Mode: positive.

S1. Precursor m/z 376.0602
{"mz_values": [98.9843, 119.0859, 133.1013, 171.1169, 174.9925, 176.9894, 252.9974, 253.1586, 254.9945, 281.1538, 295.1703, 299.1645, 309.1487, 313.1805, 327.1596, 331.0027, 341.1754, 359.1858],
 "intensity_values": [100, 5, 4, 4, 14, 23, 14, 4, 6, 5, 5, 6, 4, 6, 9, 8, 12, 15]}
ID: Unknown. Retention time: 555 s.

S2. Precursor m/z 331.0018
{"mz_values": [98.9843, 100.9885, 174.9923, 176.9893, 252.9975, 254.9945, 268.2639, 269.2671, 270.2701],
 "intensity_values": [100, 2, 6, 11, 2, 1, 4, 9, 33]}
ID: Unassigned. Retention time: 555 s.

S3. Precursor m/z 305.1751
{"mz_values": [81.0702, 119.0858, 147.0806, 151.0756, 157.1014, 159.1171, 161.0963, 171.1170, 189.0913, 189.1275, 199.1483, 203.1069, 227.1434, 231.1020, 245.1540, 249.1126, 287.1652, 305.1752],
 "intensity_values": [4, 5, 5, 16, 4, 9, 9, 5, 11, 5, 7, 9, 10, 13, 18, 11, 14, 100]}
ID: Composition C18H25O4+; not identified further. Retention time: 558 s.
Peak assignments: 81.0702 = C6H9+; 119.0858 = C9H11+ loss of C9H14O4; 147.0806 = C10H11O+ loss of C8H14O3; 151.0756 = C9H11O2+ loss of C9H14O2; 157.1014 = C12H13+ loss of C6H12O4; 159.1171 = C12H15+ loss of C6H10O4; 161.0963 = C11H13O+ loss of C7H12O3; 171.1170 = C13H15+ loss of C5H10O4; 189.0913 = C12H13O2+ loss of C6H12O2; 189.1275 = C13H17O+ loss of C5H8O3; 199.1483 = C15H19+ loss of C3H6O4; 203.1069 = C13H15O2+ loss of C5H10O2; 227.1434 = C16H19O+ loss of C2H6O3; 231.1020 = C14H15O3+ loss of C4H10O; 245.1540 = C16H21O2+ loss of C2H4O2; 249.1126 = C14H17O4+ loss of C4H8; 287.1652 = C18H23O3+ loss of H2O; 305.1752 = C18H25O4+ precursor

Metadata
Source given for the study: Ocean Environmental Samples
Acquired on: Q Exactive
Method: Q Exactive
Title: 220420 EcoHABMBARI0421 EnvMetabOrbi
Repository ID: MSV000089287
